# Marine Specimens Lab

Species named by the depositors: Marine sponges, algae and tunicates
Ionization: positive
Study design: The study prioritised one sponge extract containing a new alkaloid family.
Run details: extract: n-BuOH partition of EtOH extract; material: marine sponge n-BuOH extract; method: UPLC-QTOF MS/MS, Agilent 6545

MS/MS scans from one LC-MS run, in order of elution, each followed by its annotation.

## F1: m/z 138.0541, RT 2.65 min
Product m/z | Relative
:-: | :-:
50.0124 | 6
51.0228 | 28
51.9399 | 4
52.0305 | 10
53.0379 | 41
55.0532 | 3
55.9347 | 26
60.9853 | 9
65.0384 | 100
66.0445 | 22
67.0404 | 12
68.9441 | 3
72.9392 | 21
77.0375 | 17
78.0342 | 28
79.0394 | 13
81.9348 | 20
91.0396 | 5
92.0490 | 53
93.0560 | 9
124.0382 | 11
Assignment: Composition C7H8NO2+; not identified further.
Assigned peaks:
  51.0228: C4H3+ (C3H5NO2 lost)
  53.0379: C4H5+ (C3H3NO2 lost)
  65.0384: C5H5+ (C2H3NO2 lost)
  77.0375: C6H5+ (CH3NO2 lost)
  78.0342: C5H4N+ (C2H4O2 lost)
  92.0490: C6H6N+ (CH2O2 lost)
  124.0382: C6H6NO2+ (CH2 lost)

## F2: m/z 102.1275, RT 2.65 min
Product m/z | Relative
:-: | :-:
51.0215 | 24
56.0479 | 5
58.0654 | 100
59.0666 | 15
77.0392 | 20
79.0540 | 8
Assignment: Likely formula C6H15N ([M+H]+, ion C6H16N+).
Assigned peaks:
  58.0654: C3H8N+ (C3H8 lost)
Ranked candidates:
  Triethylamine, CCN(CC)CC as [M+H]+: 40%
  trimethyl(propyl)azanium, CCC[N+](C)(C)C as [M]+: 22%
  N,N-dimethylbutylamine, CCCCN(C)C as [M+H]+: 5%
  diethyl(dimethyl)azanium, CC[N+](C)(C)CC as [M]+: 4%
  other: 29%

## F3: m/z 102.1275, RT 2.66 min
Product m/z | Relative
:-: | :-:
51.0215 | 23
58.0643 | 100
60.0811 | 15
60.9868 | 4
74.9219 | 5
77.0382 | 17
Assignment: Likely formula C6H15N ([M+H]+, ion C6H16N+).
Assigned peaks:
  58.0643: C3H8N+ (C3H8 lost)
  60.0811: C3H10N+ (C3H6 lost)
Ranked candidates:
  Triethylamine, CCN(CC)CC as [M+H]+: 40%
  trimethyl(propyl)azanium, CCC[N+](C)(C)C as [M]+: 22%
  N,N-dimethylbutylamine, CCCCN(C)C as [M+H]+: 5%
  diethyl(dimethyl)azanium, CC[N+](C)(C)CC as [M]+: 4%
  other: 29%

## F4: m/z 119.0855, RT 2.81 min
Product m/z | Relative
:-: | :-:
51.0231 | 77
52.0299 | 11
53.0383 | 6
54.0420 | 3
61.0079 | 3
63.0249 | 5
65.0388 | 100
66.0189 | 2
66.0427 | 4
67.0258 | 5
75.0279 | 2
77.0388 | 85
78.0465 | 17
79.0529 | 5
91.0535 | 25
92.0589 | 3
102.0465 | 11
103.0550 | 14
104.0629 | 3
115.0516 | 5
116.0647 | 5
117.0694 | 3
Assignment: Composition C9H11+; not identified further.
Assigned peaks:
  51.0231: C4H3+ (C5H8 lost)
  53.0383: C4H5+ (C5H6 lost)
  65.0388: C5H5+ (C4H6 lost)
  77.0388: C6H5+ (C3H6 lost)
  79.0529: C6H7+ (C3H4 lost)
  91.0535: C7H7+ (C2H4 lost)
  103.0550: C8H7+ (CH4 lost)

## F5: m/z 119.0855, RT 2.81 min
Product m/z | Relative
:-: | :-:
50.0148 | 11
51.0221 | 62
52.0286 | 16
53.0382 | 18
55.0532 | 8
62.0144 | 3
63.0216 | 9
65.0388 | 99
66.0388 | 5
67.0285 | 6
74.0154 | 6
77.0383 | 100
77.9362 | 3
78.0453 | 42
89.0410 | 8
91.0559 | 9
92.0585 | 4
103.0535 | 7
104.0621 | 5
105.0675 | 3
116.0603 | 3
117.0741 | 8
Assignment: Composition C9H11+; not identified further.
Assigned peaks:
  51.0221: C4H3+ (C5H8 lost)
  53.0382: C4H5+ (C5H6 lost)
  55.0532: C4H7+ (C5H4 lost)
  63.0216: C5H3+ (C4H8 lost)
  65.0388: C5H5+ (C4H6 lost)
  77.0383: C6H5+ (C3H6 lost)
  103.0535: C8H7+ (CH4 lost)

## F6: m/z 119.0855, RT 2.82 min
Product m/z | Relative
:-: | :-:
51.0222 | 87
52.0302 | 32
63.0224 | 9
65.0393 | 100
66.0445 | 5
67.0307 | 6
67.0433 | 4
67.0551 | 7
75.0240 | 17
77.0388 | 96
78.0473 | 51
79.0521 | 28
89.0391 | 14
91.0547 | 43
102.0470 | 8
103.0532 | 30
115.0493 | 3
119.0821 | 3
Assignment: Composition C9H11+; not identified further.
Assigned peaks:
  51.0222: C4H3+ (C5H8 lost)
  63.0224: C5H3+ (C4H8 lost)
  65.0393: C5H5+ (C4H6 lost)
  67.0551: C5H7+ (C4H4 lost)
  77.0388: C6H5+ (C3H6 lost)
  89.0391: C7H5+ (C2H6 lost)
  91.0547: C7H7+ (C2H4 lost)
  103.0532: C8H7+ (CH4 lost)

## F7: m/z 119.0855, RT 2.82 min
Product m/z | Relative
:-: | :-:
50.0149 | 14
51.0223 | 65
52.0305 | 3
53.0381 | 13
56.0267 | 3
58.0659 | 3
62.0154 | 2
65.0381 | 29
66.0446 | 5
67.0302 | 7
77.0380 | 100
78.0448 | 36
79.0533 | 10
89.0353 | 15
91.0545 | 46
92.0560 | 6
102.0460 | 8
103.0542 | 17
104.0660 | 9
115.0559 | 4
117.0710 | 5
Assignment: Composition C9H11+; not identified further.
Assigned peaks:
  51.0223: C4H3+ (C5H8 lost)
  53.0381: C4H5+ (C5H6 lost)
  65.0381: C5H5+ (C4H6 lost)
  77.0380: C6H5+ (C3H6 lost)
  79.0533: C6H7+ (C3H4 lost)
  91.0545: C7H7+ (C2H4 lost)
  103.0542: C8H7+ (CH4 lost)

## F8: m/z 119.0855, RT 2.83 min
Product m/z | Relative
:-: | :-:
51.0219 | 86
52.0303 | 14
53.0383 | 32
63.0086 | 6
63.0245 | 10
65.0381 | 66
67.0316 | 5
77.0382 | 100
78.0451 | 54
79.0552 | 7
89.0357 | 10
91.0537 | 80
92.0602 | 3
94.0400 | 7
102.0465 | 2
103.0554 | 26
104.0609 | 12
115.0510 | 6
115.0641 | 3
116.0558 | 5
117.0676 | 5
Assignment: Composition C9H11+; not identified further.
Assigned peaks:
  51.0219: C4H3+ (C5H8 lost)
  53.0383: C4H5+ (C5H6 lost)
  65.0381: C5H5+ (C4H6 lost)
  77.0382: C6H5+ (C3H6 lost)
  79.0552: C6H7+ (C3H4 lost)
  91.0537: C7H7+ (C2H4 lost)
  103.0554: C8H7+ (CH4 lost)

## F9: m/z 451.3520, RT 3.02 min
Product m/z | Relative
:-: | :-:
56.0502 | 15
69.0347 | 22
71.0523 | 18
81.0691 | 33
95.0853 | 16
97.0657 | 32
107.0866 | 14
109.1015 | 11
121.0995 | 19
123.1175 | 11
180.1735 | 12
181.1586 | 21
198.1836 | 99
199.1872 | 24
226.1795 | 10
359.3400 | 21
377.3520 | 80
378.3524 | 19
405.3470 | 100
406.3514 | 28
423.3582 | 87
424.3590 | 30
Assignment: Formula only (level 4): C26H46N2O4, [M+H]+.
Assigned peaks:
  56.0502: C3H6N+
  69.0347: C4H5O+
  81.0691: C6H9+
  95.0853: C7H11+
  97.0657: C6H9O+
  107.0866: C8H11+
  109.1015: C8H13+
  121.0995: C9H13+
  123.1175: C9H15+
  180.1735: C12H22N+
  181.1586: C12H21O+
  198.1836: C12H24NO+
  226.1795: C13H24NO2+
  359.3400: C24H43N2+ (C2H4O4 lost)
  377.3520: C24H45N2O+ (C2H2O3 lost)
  405.3470: C25H45N2O2+ (CH2O2 lost)
  423.3582: C25H47N2O3+ (CO lost)

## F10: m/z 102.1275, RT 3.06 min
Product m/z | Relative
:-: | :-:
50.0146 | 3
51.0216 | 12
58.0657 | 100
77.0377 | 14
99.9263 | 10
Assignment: Likely formula C6H15N ([M+H]+, ion C6H16N+). Class: Organonitrogen compounds.
Assigned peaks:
  58.0657: C3H8N+ (C3H8 lost)
Ranked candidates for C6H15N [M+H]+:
  Triethylamine, CCN(CC)CC: 38%
  Dipropylamine, CCCNCCC: 11%
  1,3-Dimethylbutylamine, CC(C)CC(C)N: 9%
  N,N-dimethylbutylamine, CCCCN(C)C: 7%
  hexylamine, CCCCCCN: 4%
  other: 31%

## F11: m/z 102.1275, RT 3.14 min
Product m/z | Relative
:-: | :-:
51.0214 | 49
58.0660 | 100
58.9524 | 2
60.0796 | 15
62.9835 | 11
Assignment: Likely formula C6H15N ([M+H]+, ion C6H16N+). Class: Organonitrogen compounds.
Assigned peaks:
  58.0660: C3H8N+ (C3H8 lost)
  60.0796: C3H10N+ (C3H6 lost)
Ranked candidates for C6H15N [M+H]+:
  1,3-Dimethylbutylamine, CC(C)CC(C)N: 35%
  hexylamine, CCCCCCN: 10%
  4-methylpentan-1-amine, CC(C)CCCN: 9%
  N,N-dimethylbutylamine, CCCCN(C)C: 7%
  other: 39%

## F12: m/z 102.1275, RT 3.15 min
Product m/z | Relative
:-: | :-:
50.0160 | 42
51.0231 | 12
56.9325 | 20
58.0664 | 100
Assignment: Likely formula C6H15N ([M+H]+, ion C6H16N+).
Assigned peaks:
  58.0664: C3H8N+ (C3H8 lost)
Ranked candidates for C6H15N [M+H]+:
  Triethylamine, CCN(CC)CC: 38%
  1,3-Dimethylbutylamine, CC(C)CC(C)N: 10%
  Dipropylamine, CCCNCCC: 8%
  N,N-dimethylbutylamine, CCCCN(C)C: 8%
  hexylamine, CCCCCCN: 7%
  other: 29%

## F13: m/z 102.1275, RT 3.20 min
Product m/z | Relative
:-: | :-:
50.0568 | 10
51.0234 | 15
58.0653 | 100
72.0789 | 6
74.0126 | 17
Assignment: Likely formula C6H15N ([M+H]+, ion C6H16N+). Class: Organonitrogen compounds.
Assigned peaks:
  58.0653: C3H8N+ (C3H8 lost)
Ranked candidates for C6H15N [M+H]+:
  Triethylamine, CCN(CC)CC: 38%
  Dipropylamine, CCCNCCC: 10%
  N,N-dimethylbutylamine, CCCCN(C)C: 9%
  hexylamine, CCCCCCN: 7%
  other: 36%

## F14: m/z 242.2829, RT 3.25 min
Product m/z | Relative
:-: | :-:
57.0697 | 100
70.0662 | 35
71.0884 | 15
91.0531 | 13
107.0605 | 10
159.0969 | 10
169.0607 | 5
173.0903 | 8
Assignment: Composition C16H36N+; not identified further.
Assigned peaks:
  57.0697: C4H9+ (C12H27N lost)

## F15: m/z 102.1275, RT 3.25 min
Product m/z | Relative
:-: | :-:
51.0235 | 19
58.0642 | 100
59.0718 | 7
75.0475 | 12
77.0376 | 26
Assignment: Likely formula C6H15N ([M+H]+, ion C6H16N+).
Assigned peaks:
  58.0642: C3H8N+ (C3H8 lost)
Ranked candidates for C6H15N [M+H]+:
  Triethylamine, CCN(CC)CC: 35%
  1,3-Dimethylbutylamine, CC(C)CC(C)N: 10%
  N,N-dimethylbutylamine, CCCCN(C)C: 8%
  other: 47%

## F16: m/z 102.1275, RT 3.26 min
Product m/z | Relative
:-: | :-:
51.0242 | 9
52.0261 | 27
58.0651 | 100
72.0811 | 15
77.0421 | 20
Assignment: Likely formula C6H15N ([M+H]+, ion C6H16N+).
Assigned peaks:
  58.0651: C3H8N+ (C3H8 lost)
  72.0811: C4H10N+ (C2H6 lost)
Ranked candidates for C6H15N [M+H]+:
  Triethylamine, CCN(CC)CC: 38%
  hexylamine, CCCCCCN: 10%
  Dipropylamine, CCCNCCC: 10%
  N,N-dimethylbutylamine, CCCCN(C)C: 8%
  other: 34%

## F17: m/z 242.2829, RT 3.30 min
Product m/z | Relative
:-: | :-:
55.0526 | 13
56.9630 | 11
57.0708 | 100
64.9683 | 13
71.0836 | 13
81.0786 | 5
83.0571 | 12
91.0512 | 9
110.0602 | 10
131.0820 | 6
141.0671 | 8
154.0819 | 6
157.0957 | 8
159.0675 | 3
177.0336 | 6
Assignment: Composition C16H36N+; not identified further.
Assigned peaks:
  57.0708: C4H9+ (C12H27N lost)

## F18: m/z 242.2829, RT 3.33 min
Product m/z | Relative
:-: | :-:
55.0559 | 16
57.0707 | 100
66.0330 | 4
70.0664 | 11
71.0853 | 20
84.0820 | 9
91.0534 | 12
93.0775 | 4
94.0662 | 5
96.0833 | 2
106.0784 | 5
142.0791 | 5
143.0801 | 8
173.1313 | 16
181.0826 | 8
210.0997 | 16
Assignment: Composition C16H36N+; not identified further. Class: Organonitrogen compounds.
Assigned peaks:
  57.0707: C4H9+ (C12H27N lost)
  71.0853: C5H11+ (C11H25N lost)

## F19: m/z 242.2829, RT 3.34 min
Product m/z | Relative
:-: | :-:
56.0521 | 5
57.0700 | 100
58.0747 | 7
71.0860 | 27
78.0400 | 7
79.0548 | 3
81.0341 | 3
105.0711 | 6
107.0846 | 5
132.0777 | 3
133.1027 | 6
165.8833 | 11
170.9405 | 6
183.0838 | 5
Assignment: Composition C16H36N+; not identified further.
Assigned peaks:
  57.0700: C4H9+ (C12H27N lost)
  71.0860: C5H11+ (C11H25N lost)

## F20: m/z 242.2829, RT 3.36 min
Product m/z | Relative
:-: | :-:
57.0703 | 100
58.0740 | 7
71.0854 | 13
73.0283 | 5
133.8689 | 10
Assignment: Composition C16H36N+; not identified further.
Assigned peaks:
  57.0703: C4H9+ (C12H27N lost)
  71.0854: C5H11+ (C11H25N lost)

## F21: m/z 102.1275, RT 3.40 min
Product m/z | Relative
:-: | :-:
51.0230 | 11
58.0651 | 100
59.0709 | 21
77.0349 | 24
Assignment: Likely formula C6H15N ([M+H]+, ion C6H16N+). Class: Organonitrogen compounds.
Assigned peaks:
  58.0651: C3H8N+ (C3H8 lost)
Ranked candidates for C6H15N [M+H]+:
  Triethylamine, CCN(CC)CC: 35%
  Dipropylamine, CCCNCCC: 11%
  N,N-dimethylbutylamine, CCCCN(C)C: 9%
  hexylamine, CCCCCCN: 6%
  other: 39%

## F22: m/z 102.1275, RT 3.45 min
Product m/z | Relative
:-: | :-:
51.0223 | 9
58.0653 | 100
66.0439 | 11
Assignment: Likely formula C6H15N ([M+H]+, ion C6H16N+).
Assigned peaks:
  58.0653: C3H8N+ (C3H8 lost)
Ranked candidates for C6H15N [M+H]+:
  Triethylamine, CCN(CC)CC: 38%
  1,3-Dimethylbutylamine, CC(C)CC(C)N: 9%
  4-methylpentan-1-amine, CC(C)CCCN: 8%
  N,N-dimethylbutylamine, CCCCN(C)C: 7%
  other: 38%

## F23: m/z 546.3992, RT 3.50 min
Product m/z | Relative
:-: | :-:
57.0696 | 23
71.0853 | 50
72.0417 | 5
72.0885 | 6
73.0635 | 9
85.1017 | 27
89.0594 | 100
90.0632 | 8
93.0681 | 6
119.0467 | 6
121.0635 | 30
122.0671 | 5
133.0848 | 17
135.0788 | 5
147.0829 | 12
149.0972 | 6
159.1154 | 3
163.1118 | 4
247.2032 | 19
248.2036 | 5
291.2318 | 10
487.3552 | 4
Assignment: Likely formula C29H52O8 ([M+NH4]+, ion C29H56NO8+).
Assigned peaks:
  57.0696: C4H9+
  71.0853: C5H11+
  73.0635: C4H9O+
  85.1017: C6H13+
  121.0635: C8H9O+
  135.0788: C9H11O+
  149.0972: C10H13O+
  247.2032: C17H27O+
  291.2318: C19H31O2+
Ranked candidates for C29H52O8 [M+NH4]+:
  CCCCCCCCCc1ccc(OCCOCCOCCOCCOCCOCCOCCO)cc1: 49%
  CCCCCCC(C)(C)c1ccc(OCCOCCOCCOCCOCCOCCOCCO)cc1: 6%
  CCC(C)CCC(CC)c1ccc(OCCOCCOCCOCCOCCOCCOCCO)cc1: 5%
  CC(C)CCCCCCc1ccc(OCCOCCOCCOCCOCCOCCOCCO)cc1: 3%
  other: 37%

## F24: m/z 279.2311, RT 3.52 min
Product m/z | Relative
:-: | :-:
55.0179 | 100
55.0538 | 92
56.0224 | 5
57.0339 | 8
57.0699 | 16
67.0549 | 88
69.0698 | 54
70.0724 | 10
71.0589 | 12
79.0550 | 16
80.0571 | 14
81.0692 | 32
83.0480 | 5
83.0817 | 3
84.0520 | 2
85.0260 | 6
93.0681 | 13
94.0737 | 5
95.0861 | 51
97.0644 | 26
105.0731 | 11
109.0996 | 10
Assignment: Composition C18H31O2+; not identified further.
Assigned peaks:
  55.0179: C3H3O+
  55.0538: C4H7+
  57.0339: C3H5O+
  57.0699: C4H9+
  67.0549: C5H7+
  69.0698: C5H9+
  79.0550: C6H7+
  81.0692: C6H9+ (C12H22O2 lost)
  83.0480: C5H7O+ (C13H24O lost)
  95.0861: C7H11+ (C11H20O2 lost)
  97.0644: C6H9O+ (C12H22O lost)
  109.0996: C8H13+ (C10H18O2 lost)

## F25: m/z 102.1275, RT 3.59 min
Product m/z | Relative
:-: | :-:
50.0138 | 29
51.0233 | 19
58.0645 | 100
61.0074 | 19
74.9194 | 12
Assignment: Likely formula C6H15N ([M+H]+, ion C6H16N+). Class: Organonitrogen compounds.
Assigned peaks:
  58.0645: C3H8N+ (C3H8 lost)
Ranked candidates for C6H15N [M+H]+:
  Triethylamine, CCN(CC)CC: 38%
  1,3-Dimethylbutylamine, CC(C)CC(C)N: 10%
  N,N-dimethylbutylamine, CCCCN(C)C: 8%
  hexylamine, CCCCCCN: 7%
  other: 37%
